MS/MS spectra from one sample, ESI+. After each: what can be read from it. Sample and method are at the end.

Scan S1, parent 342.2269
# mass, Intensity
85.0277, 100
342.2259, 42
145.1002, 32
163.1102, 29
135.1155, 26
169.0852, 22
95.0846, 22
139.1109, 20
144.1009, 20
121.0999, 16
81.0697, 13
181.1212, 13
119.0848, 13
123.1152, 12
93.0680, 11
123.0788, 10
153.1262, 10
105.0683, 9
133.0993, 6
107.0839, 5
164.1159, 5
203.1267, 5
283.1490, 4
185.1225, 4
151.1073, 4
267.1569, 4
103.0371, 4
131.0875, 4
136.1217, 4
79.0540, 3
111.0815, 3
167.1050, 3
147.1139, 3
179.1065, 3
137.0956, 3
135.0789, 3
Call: [M+H]+ of CAR 11:2;O, C18H31NO5 (rule-based lipid annotation). Elutes at 204 s.
Assigned peaks: 81.0697 C6H9+; 85.0277 C4H5O2+; 95.0846 C7H11+; 105.0683 C8H9+; 107.0839 C8H11+; 119.0848 C9H11+; 121.0999 C9H13+; 123.0788 C8H11O+; 123.1152 C9H15+; 133.0993 C10H13+; 135.1155 C10H15+; 139.1109 C9H15O+; 144.1009 C7H14NO2+; 145.1002 C11H13+; 153.1262 C10H17O+; 163.1102 C11H15O+; 169.0852 C9H13O3+; 181.1212 C11H17O2+; 203.1267 C10H19O4+; 342.2259 precursor

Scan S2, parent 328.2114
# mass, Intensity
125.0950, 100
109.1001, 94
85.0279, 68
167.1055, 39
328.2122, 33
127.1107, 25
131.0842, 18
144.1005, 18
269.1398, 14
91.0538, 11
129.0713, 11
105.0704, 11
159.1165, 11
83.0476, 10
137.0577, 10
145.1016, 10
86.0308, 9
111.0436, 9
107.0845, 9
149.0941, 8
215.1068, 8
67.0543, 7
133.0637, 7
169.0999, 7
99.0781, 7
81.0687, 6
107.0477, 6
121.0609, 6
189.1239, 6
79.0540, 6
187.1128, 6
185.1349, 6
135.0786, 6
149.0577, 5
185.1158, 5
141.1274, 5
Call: CAR 10:2;O, C17H29NO5, [M+H]+; acylcarnitine by its class-specific fragments. The places of the oxygens and of any double bond are not determined. Elutes at 223 s.
Assigned peaks: 67.0543 C5H7+; 79.0540 C6H7+; 81.0687 C6H9+; 83.0476 C5H7O+; 85.0279 C4H5O2+; 91.0538 C7H7+; 107.0477 C7H7O+; 107.0845 C8H11+; 109.1001 C8H13+; 111.0436 C6H7O2+; 125.0950 C8H13O+; 127.1107 C8H15O+; 131.0842 C10H11+; 133.0637 C9H9O+; 135.0786 C9H11O+; 137.0577 C8H9O2+; 144.1005 C7H14NO2+; 149.0577 C9H9O2+; 149.0941 C10H13O+; 167.1055 C10H15O2+; 169.0999 C13H13+; 185.1158 C10H17O3+; 328.2122 precursor

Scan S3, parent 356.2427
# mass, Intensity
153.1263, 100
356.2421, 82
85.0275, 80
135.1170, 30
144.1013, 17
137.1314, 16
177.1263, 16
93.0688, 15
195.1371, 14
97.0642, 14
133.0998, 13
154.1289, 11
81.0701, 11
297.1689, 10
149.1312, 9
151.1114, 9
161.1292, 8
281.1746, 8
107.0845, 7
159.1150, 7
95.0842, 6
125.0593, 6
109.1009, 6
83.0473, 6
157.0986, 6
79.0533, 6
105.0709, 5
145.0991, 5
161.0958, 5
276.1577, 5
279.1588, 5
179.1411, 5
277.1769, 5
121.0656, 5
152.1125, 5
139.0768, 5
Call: CAR 12:2;O, C19H33NO5, [M+H]+; acylcarnitine by its class-specific fragments. Elutes at 231 s.
Assigned peaks: 79.0533 C6H7+; 81.0701 C6H9+; 85.0275 C4H5O2+; 93.0688 C7H9+; 95.0842 C7H11+; 97.0642 C6H9O+; 107.0845 C8H11+; 109.1009 C8H13+; 125.0593 C7H9O2+; 133.0998 C10H13+; 137.1314 C10H17+; 144.1013 C7H14NO2+; 145.0991 C11H13+; 149.1312 C11H17+; 151.1114 C10H15O+; 153.1263 C10H17O+; 159.1150 C12H15+; 177.1263 C12H17O+; 179.1411 C12H19O+; 195.1371 C12H19O2+; 276.1577 C16H22NO3+ (loss of C3H12O2); 277.1769 C17H25O3+ (loss of C2H9NO2)

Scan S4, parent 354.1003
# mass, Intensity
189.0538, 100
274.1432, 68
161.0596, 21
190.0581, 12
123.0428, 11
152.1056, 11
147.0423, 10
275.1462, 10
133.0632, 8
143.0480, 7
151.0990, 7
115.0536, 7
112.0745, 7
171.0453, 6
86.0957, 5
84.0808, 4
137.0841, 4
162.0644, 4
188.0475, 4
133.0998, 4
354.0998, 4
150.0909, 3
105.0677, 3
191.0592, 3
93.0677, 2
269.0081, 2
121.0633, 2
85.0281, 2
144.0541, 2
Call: Ion C16H20NO6S+, likely [M+H]+ of C16H19NO6S; structure open. Elutes at 236 s.
Structure candidates for C16H19NO6S [M+H]+, most likely first: O=C(C=CC=Cc1ccc(O)c(OS(=O)(=O)O)c1)N1CCCCC1 (in silico) (8%); O=C(C=CC=Cc1ccc(OS(=O)(=O)O)c(O)c1)N1CCCCC1 (in silico) (7%); other (85%)
Assigned peaks: 84.0808 C5H10N+; 86.0957 C5H12N+; 112.0745 C6H10NO+; 115.0536 C9H7+; 123.0428 C7H7O2+; 133.0632 C9H9O+; 143.0480 C10H7O+; 147.0423 C9H7O2+; 152.1056 C9H14NO+; 171.0453 C8H11O2S+; 189.0538 C11H9O3+; 354.0998 precursor

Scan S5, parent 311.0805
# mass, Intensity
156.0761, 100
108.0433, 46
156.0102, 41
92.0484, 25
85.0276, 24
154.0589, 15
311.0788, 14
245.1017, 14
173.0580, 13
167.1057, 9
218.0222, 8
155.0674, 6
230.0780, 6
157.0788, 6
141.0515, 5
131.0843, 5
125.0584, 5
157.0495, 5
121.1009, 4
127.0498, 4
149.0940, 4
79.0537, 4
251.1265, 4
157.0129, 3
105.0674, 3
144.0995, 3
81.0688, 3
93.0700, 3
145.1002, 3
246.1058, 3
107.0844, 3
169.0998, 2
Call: Tentative: Sulfadimethoxine (C12H14N4O4S, [M+H]+), COc1cc(NS(=O)(=O)c2ccc(N)cc2)nc(OC)n1, or a close isomer. The spectrum does not separate it from Sulfadoxine (COc1ncnc(NS(=O)(=O)c2ccc(N)cc2)c1OC). Compound class: Benzene and substituted derivatives. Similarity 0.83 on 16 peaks. Elutes at 229 s.
Assigned peaks: 92.0484 C6H6N+; 108.0433 C6H6NO+; 125.0584 C7H9O2+; 127.0498 C5H7N2O2+; 154.0589 C6H8N3O2+; 156.0102 C6H6NO2S+; 156.0761 C6H10N3O2+; 218.0222 C6H8N3O4S+ (loss of C6H7N); 245.1017 C12H13N4O2+ (loss of H2O2S); 311.0788 precursor

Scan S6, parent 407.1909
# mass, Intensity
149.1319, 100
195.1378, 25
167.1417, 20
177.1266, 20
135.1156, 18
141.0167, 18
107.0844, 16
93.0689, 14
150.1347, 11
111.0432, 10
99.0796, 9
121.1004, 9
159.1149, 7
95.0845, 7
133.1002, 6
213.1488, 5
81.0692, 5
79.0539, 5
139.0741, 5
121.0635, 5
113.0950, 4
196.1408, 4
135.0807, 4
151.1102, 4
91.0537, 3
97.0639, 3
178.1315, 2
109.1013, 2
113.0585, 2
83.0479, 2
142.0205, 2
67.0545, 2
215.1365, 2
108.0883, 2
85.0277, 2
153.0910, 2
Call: Ion C18H31O10+, likely [M+H]+ of C18H30O10; structure open. Elutes at 213 s.
Assigned peaks: 79.0539 C6H7+; 81.0692 C6H9+; 93.0689 C7H9+; 95.0845 C7H11+; 99.0796 C6H11O+; 107.0844 C8H11+; 111.0432 C6H7O2+; 113.0950 C7H13O+; 121.0635 C8H9O+; 121.1004 C9H13+; 133.1002 C10H13+; 135.1156 C10H15+; 139.0741 C8H11O2+; 141.0167 C6H5O4+; 149.1319 C11H17+; 159.1149 C12H15+; 167.1417 C11H19O+; 177.1266 C12H17O+

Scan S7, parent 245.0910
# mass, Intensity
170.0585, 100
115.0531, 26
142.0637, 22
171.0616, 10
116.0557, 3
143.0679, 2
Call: Ion C13H13N2O3+, likely [M+H]+ of C13H12N2O3; structure open. Elutes at 202 s.
Structure candidates for C13H12N2O3 [M+H]+, most likely first: Indolyl-3-acryloylglycine, O=C(O)CNC(=O)C=Cc1c[nH]c2ccccc12 (30%); 2-[3-(1H-indol-2-yl)prop-2-enoylamino]acetic acid, O=C(O)CNC(=O)C=Cc1cc2ccccc2[nH]1 (18%); other (52%)
Assigned peaks: 115.0531 C9H7+; 142.0637 C10H8N+; 170.0585 C11H8NO+ (loss of C2H5NO2)

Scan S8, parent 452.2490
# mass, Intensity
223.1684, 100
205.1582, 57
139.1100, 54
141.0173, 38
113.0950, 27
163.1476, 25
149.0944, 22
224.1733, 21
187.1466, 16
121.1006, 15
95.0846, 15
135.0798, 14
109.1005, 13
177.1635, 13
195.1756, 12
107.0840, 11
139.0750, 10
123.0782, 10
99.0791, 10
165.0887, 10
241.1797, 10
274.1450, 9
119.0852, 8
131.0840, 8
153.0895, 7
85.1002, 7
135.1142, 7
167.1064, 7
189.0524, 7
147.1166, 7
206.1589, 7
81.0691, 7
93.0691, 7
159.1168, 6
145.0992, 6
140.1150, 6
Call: Ion C20H38NO10+, likely [M+NH4]+ of C20H34O10; structure open. Elutes at 242 s.
Assigned peaks: 81.0691 C6H9+; 85.1002 C6H13+; 93.0691 C7H9+; 95.0846 C7H11+; 99.0791 C6H11O+; 107.0840 C8H11+; 109.1005 C8H13+; 113.0950 C7H13O+; 119.0852 C9H11+; 121.1006 C9H13+; 131.0840 C10H11+; 135.0798 C9H11O+; 139.0750 C8H11O2+; 139.1100 C9H15O+; 141.0173 C6H5O4+; 145.0992 C11H13+; 149.0944 C10H13O+; 153.0895 C9H13O2+; 163.1476 C12H19+; 165.0887 C10H13O2+; 187.1466 C14H19+; 189.0524 C11H9O3+; 223.1684 C14H23O2+

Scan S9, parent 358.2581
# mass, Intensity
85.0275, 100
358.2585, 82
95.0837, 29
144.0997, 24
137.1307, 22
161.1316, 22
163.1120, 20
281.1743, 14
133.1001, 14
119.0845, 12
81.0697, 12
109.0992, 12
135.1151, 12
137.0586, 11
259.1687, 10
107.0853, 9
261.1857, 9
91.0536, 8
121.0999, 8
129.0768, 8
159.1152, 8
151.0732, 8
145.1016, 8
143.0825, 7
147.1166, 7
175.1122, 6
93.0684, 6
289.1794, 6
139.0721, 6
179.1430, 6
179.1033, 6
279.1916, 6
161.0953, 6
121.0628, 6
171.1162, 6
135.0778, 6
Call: [M+H]+ of CAR 12:1;O, C19H35NO5 (rule-based lipid annotation). Elutes at 247 s.
Assigned peaks: 81.0697 C6H9+; 85.0275 C4H5O2+; 91.0536 C7H7+; 93.0684 C7H9+; 95.0837 C7H11+; 107.0853 C8H11+; 119.0845 C9H11+; 121.0628 C8H9O+; 121.0999 C9H13+; 133.1001 C10H13+; 135.1151 C10H15+; 137.0586 C8H9O2+; 137.1307 C10H17+; 144.0997 C7H14NO2+; 147.1166 C11H15+; 151.0732 C9H11O2+; 159.1152 C12H15+; 161.0953 C11H13O+; 161.1316 C12H17+; 171.1162 C13H15+; 279.1916 C17H27O3+ (loss of C2H9NO2); 358.2585 precursor

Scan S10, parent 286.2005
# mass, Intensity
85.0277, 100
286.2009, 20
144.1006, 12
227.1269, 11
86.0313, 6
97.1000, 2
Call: Ion formula C15H28NO4+; adduct and structure open. Class: Fatty Acyls. Elutes at 214 s.
Assigned peaks: 85.0277 C4H5O2+; 144.1006 C7H14NO2+; 227.1269 C12H19O4+ (loss of C3H9N); 286.2009 precursor

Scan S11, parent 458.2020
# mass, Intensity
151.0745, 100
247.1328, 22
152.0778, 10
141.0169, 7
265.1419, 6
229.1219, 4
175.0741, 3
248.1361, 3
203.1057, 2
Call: Ion formula C21H32NO10+; adduct and structure open. Class: Organooxygen compounds. Elutes at 221 s.
Assigned peaks: 141.0169 C6H5O4+; 151.0745 C9H11O2+; 247.1328 C18H17N+•; 265.1419 C15H21O4+

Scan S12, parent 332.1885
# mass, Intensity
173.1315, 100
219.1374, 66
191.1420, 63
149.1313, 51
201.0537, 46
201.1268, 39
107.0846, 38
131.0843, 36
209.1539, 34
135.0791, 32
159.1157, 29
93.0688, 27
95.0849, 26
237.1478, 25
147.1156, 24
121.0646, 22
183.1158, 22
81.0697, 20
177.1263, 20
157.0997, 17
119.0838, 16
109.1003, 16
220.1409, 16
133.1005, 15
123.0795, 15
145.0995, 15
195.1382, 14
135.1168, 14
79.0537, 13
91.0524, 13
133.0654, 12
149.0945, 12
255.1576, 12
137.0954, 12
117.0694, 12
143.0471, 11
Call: Ion formula C16H30NO4S+; adduct and structure open. Elutes at 243 s.
Assigned peaks: 79.0537 C6H7+; 81.0697 C6H9+; 93.0688 C7H9+; 95.0849 C7H11+; 107.0846 C8H11+; 109.1003 C8H13+; 117.0694 C9H9+; 119.0838 C9H11+; 121.0646 C8H9O+; 123.0795 C8H11O+; 131.0843 C10H11+; 133.1005 C10H13+; 135.0791 C9H11O+; 137.0954 C9H13O+; 143.0471 C10H7O+; 145.0995 C11H13+; 147.1156 C11H15+; 149.0945 C10H13O+; 149.1313 C11H17+; 157.0997 C12H13+; 159.1157 C12H15+; 173.1315 C13H17+; 177.1263 C12H17O+; 183.1158 C14H15+; 191.1420 C13H19O+; 255.1576 C14H23O4+ (loss of C2H7NS)

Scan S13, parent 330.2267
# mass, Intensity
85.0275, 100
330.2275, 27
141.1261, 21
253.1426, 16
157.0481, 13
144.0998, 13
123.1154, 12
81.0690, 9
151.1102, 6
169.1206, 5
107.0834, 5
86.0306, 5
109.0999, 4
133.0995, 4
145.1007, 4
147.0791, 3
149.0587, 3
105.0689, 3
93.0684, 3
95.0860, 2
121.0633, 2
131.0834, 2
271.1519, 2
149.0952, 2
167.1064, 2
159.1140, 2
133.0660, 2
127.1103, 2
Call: CAR 10:1;O, C17H31NO5, [M+H]+; acylcarnitine by its class-specific fragments. Elutes at 216 s.
Assigned peaks: 81.0690 C6H9+; 85.0275 C4H5O2+; 123.1154 C9H15+; 141.1261 C9H17O+; 144.0998 C7H14NO2+; 151.1102 C10H15O+; 157.0481 C7H9O4+; 169.1206 C10H17O2+; 253.1426 C14H21O4+ (loss of C3H11NO); 330.2275 precursor

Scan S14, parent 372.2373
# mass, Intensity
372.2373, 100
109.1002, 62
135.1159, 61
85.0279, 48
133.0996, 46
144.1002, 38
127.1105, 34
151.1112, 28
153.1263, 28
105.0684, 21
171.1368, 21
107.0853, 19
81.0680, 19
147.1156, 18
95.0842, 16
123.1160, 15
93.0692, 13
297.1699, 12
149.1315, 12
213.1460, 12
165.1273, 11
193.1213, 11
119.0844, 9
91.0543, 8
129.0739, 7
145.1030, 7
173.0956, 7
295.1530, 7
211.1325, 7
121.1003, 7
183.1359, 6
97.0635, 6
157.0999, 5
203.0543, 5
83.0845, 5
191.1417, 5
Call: acylcarnitine; CAR 12:2;O2; C19H33NO6; [M+H]+. Elutes at 226 s.
Assigned peaks: 83.0845 C6H11+; 85.0279 C4H5O2+; 91.0543 C7H7+; 93.0692 C7H9+; 95.0842 C7H11+; 97.0635 C6H9O+; 105.0684 C8H9+; 107.0853 C8H11+; 109.1002 C8H13+; 119.0844 C9H11+; 121.1003 C9H13+; 123.1160 C9H15+; 127.1105 C8H15O+; 133.0996 C10H13+; 135.1159 C10H15+; 144.1002 C7H14NO2+; 147.1156 C11H15+; 149.1315 C11H17+; 151.1112 C10H15O+; 153.1263 C10H17O+; 157.0999 C12H13+; 171.1368 C10H19O2+; 183.1359 C11H19O2+; 191.1417 C13H19O+; 193.1213 C12H17O2+; 203.0543 C8H11O6+; 213.1460 C12H21O3+; 295.1530 C16H23O5+ (loss of C3H11NO); 372.2373 precursor

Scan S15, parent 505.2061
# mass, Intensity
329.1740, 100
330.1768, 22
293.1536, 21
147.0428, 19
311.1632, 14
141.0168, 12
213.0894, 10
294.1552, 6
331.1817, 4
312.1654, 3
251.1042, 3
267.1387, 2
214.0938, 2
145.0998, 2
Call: No confident match or formula. Elutes at 233 s.

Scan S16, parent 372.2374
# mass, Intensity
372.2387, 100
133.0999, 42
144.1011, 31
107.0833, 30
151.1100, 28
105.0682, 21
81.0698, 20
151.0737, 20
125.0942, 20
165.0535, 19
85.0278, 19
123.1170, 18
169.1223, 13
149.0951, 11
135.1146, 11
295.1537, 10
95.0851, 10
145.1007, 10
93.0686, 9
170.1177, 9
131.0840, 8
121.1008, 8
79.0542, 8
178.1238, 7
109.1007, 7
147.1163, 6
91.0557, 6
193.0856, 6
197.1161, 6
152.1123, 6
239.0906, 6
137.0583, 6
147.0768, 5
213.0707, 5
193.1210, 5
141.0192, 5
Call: CAR 12:2;O2, C19H33NO6, [M+H]+; acylcarnitine by its class-specific fragments. The places of the oxygens and of any double bond are not determined. Elutes at 205 s.
Assigned peaks: 79.0542 C6H7+; 81.0698 C6H9+; 85.0278 C4H5O2+; 93.0686 C7H9+; 95.0851 C7H11+; 105.0682 C8H9+; 109.1007 C8H13+; 121.1008 C9H13+; 125.0942 C8H13O+; 131.0840 C10H11+; 133.0999 C10H13+; 137.0583 C8H9O2+; 144.1011 C7H14NO2+; 145.1007 C11H13+; 147.1163 C11H15+; 149.0951 C10H13O+; 151.0737 C9H11O2+; 151.1100 C10H15O+; 165.0535 C9H9O3+; 193.1210 C12H17O2+; 197.1161 C11H17O3+; 372.2387 precursor

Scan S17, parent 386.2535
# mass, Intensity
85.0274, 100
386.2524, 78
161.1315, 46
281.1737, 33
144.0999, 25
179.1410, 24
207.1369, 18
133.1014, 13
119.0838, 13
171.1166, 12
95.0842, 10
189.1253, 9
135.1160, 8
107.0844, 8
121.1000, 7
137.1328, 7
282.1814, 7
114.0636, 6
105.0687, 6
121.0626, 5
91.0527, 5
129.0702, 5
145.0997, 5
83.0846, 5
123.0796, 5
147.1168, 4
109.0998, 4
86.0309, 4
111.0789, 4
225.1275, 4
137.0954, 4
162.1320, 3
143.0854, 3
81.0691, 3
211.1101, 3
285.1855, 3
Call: [M+H]+ of CAR 13:2;O2, C20H35NO6 (rule-based lipid annotation). Elutes at 252 s.
Assigned peaks: 83.0846 C6H11+; 85.0274 C4H5O2+; 91.0527 C7H7+; 95.0842 C7H11+; 105.0687 C8H9+; 107.0844 C8H11+; 109.0998 C8H13+; 119.0838 C9H11+; 121.1000 C9H13+; 123.0796 C8H11O+; 135.1160 C10H15+; 144.0999 C7H14NO2+; 145.0997 C11H13+; 161.1315 C12H17+; 179.1410 C12H19O+; 189.1253 C13H17O+; 207.1369 C13H19O2+; 281.1737 C16H25O4+; 282.1814 C19H24NO+; 386.2524 precursor

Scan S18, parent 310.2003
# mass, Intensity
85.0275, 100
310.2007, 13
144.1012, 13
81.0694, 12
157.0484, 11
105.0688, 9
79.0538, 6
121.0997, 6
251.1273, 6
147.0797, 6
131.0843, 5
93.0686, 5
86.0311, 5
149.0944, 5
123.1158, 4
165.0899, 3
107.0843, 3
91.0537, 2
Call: Lipid: CAR 10:3 (C17H27NO4, [M+H]+). Elutes at 232 s.
Assigned peaks: 79.0538 C6H7+; 81.0694 C6H9+; 85.0275 C4H5O2+; 93.0686 C7H9+; 105.0688 C8H9+; 121.0997 C9H13+; 131.0843 C10H11+; 144.1012 C7H14NO2+; 147.0797 C10H11O+; 149.0944 C10H13O+; 157.0484 C7H9O4+; 310.2007 precursor

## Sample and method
Organism: Homo sapiens
Acquired on: maXis
Sample: material: urine; treatment: storage in freezer for 3 months
Dataset: Urine Storage Study 5.16.22
